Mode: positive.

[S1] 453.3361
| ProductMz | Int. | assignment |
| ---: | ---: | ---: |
| 159.118 | 100 | C12H15+ |
| 161.134 | 94 | C12H17+ |
| 145.100 | 87 | C11H13+ |
| 85.028 | 86 | C4H5O2+ |
| 133.102 | 85 | C10H13+ |
| 277.214 | 81 | C18H29O2+ |
| 147.117 | 80 | C11H15+ |
| 135.118 | 79 | C10H15+ |
| 189.164 | 65 | C14H21+ |
| 121.102 | 64 | C9H13+ |
Annotation: Composition C30H45O3+; not identified further. Likely class: Prenol lipids. Retention 169 s.
Candidates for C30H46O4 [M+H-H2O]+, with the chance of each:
  Gypsogenin, CC1(C)CCC2(C(=O)O)CCC3(C)C(=CCC4C5(C)CCC(O)C(C)(C=O)C5CCC43C)C2C1 (20%)
  C=C(C)C1CCC2(C(=O)O)CCC3(C)C(CCC4C5(C)CCC(=O)C(C)(C)C5C(O)CC43C)C12 (14%)
  Zizyberanalic acid, C=C(C)C1CCC2(C(=O)O)CCC3(C)C(CCC4C5(C)C(C=O)C(O)C(C)(C)C5CCC43C)C12 (4%)
  none of these (62%)

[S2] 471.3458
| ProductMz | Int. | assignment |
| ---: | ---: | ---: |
| 185.134 | 100 | C14H17+ |
| 187.147 | 96 | C14H19+ |
| 159.118 | 86 | C12H15+ |
| 173.133 | 83 | C13H17+ |
| 149.096 | 79 | C10H13O+ |
| 175.148 | 68 | C13H19+ |
| 109.101 | 64 | C8H13+ |
| 107.087 | 63 | C8H11+ |
| 201.165 | 63 | C15H21+ |
| 119.087 | 62 | C9H11+ |
Annotation: C30H47O4+; most likely C30H46O4 as [M+H]+. No structure assigned. Likely class: Prenol lipids. Retention 167 s.

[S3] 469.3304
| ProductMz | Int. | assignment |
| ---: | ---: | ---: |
| 185.133 | 100 | C14H17+ |
| 147.117 | 82 | C11H15+ |
| 119.088 | 78 |  |
| 159.117 | 76 | C12H15+ |
| 161.133 | 75 | C12H17+ |
| 175.150 | 73 | C13H19+ |
| 133.103 | 65 | C10H13+ |
| 189.164 | 61 | C14H21+ |
| 149.133 | 60 | C11H17+ |
| 201.164 | 59 | C15H21+ |
Annotation: Composition C30H45O4+; not identified further. Likely class: Prenol lipids. Retention 185 s.

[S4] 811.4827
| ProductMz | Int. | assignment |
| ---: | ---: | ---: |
| 205.071 | 100 | C8H13O6+ |
| 187.061 | 70 | C8H11O5+ |
| 439.354 | 52 | C30H47O2+ |
| 355.262 | 43 | C24H35O2+ |
| 389.267 | 39 | C24H37O4+ |
| 145.049 | 38 | C6H9O4+ |
| 421.345 | 31 | C30H45O+ |
| 127.039 | 29 | C6H7O3+ |
| 457.369 | 29 | C30H49O3+ |
| 109.027 | 23 | C6H5O2+ |
Annotation: C43H71O14+; most likely C43H70O14 as [M+H]+. No structure assigned. Retention 158 s.

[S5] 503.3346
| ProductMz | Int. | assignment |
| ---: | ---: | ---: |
| 173.132 | 100 | C13H17+ |
| 187.148 | 65 | C14H19+ |
| 175.149 | 65 | C13H19+ |
| 159.118 | 60 | C12H15+ |
| 201.165 | 59 | C15H21+ |
| 421.310 | 58 | C29H41O2+ loss of CH6O4 |
| 145.101 | 56 | C11H13+ |
| 233.154 | 55 |  |
| 439.317 | 55 | C29H43O3+ loss of CH2O2 + H2O |
| 161.133 | 54 | C12H17+ |
Annotation: Level 3: C30H46O6 | [M+H]+ | ilexgeninA or isomer | CC1CCC2(C(=O)O)CCC3(C)C(=CCC4C5(C)CCC(O)C(C)(C(=O)O)C5CCC43C)C2C1(C)O. Retention 160 s.

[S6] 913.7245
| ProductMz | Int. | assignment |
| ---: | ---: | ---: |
| 439.357 | 100 | C30H47O2+ |
| 457.364 | 37 | C30H49O3+ |
| 421.347 | 35 | C30H45O+ |
| 245.192 | 32 | C17H25O+ |
| 440.359 | 32 |  |
| 381.318 | 25 | C27H41O+ |
| 193.159 | 22 | C13H21O+ |
| 219.174 | 21 | C15H23O+ |
| 409.349 | 21 | C29H45O+ |
| 285.222 | 21 | C20H29O+ |
Annotation: Composition C60H97O6+; not identified further. Retention 290 s.

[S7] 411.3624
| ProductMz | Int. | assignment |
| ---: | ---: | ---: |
| 109.103 | 100 | C8H13+ |
| 175.149 | 91 | C13H19+ |
| 203.180 | 73 | C15H23+ |
| 121.101 | 70 | C9H13+ |
| 95.086 | 68 | C7H11+ |
| 107.086 | 56 | C8H11+ |
| 135.117 | 56 | C10H15+ |
| 161.134 | 53 | C12H17+ |
| 133.100 | 51 | C10H13+ |
| 149.133 | 51 | C11H17+ |
Annotation: Level 3: related to the [M+H]+ ion of Soyaspongenol C, CC1(C)C=CC2(C)CCC3(C)C(=CCC4C5(C)CCC(O)C(C)(CO)C5CCC43C)C2C1, with -CH2O (-30.0106 Da). Likely C29H46O, observed as [M+H]+. The link is tentative. Retention 338 s.

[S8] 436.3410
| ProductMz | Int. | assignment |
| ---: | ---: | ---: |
| 161.133 | 100 | C12H17+ |
| 201.165 | 88 | C15H21+ |
| 175.149 | 70 | C13H19+ |
| 149.133 | 66 | C11H17+ |
| 119.086 | 60 | C9H11+ |
| 121.101 | 59 | C9H13+ |
| 147.117 | 54 | C11H15+ |
| 215.180 | 54 | C16H23+ |
| 187.149 | 51 | C14H19+ |
| 173.132 | 50 | C13H17+ |
Annotation: Composition C26H46NO4+; not identified further. Retention 290 s.

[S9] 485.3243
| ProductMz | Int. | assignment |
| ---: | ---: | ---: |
| 173.132 | 100 | C13H17+ |
| 201.165 | 82 | C15H21+ |
| 175.149 | 70 | C13H19+ |
| 159.118 | 65 | C12H15+ |
| 187.149 | 64 | C14H19+ |
| 161.133 | 61 | C12H17+ |
| 147.118 | 52 | C11H15+ |
| 191.143 | 50 | C13H19O+ |
| 119.086 | 49 | C9H11+ |
| 189.163 | 43 | C14H21+ |
Annotation: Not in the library, but it fragments like a known compound (C=C(C)C1CCC2(C(=O)O)CCC3(C)C(CCC4C5(C)CCC(=O)C(C)(C)C5C(O)CC43C)C12) offset by +13.9793 = +O -H2. Ion C30H45O5+, neutral C30H44O5. The scaffold is a hypothesis. Retention 163 s.

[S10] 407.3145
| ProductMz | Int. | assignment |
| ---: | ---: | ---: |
| 123.045 | 100 | C7H7O2+ |
| 361.311 | 22 | C24H41O2+ loss of CH2O2 |
| 137.061 | 16 | C8H9O2+ |
| 389.308 | 14 | C25H41O3+ loss of H2O |
| 151.080 | 7 |  |
| 333.333 | 7 |  |
| 390.301 | 6 |  |
| 213.165 | 6 | C16H21+ |
| 131.086 | 6 | C10H11+ |
| 175.147 | 6 | C13H19+ |
Annotation: Composition C25H43O4+; not identified further. Retention 307 s.

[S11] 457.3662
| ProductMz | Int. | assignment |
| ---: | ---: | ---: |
| 161.135 | 100 | C12H17+ |
| 109.101 | 97 | C8H13+ |
| 201.165 | 97 | C15H21+ |
| 119.085 | 95 | C9H11+ |
| 189.162 | 95 | C14H21+ |
| 175.148 | 90 | C13H19+ |
| 187.149 | 90 | C14H19+ |
| 199.147 | 83 | C15H19+ |
| 147.116 | 80 | C11H15+ |
| 149.133 | 79 | C11H17+ |
Annotation: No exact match. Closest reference: Soyaspongenol C, CC1(C)C=CC2(C)CCC3(C)C(=CCC4C5(C)CCC(O)C(C)(CO)C5CCC43C)C2C1 ([M+H]+ 441.3727), shifted by +15.9949 (+O). Likely C30H48O3, observed as [M+H]+. Probably an extra oxygen (hydroxylated or oxidized form); the site is not known. The scaffold is a hypothesis. Retention 219 s.

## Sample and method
Sample origin: Mus musculus
MS platform: impact
Study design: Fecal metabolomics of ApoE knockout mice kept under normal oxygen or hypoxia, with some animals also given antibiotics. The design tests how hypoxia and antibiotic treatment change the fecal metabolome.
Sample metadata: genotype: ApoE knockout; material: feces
Project: ApoE-Knockout Mice Hypoxia Antibiotics
Tags: Fecal, Mouse, Hypoxia
Accession: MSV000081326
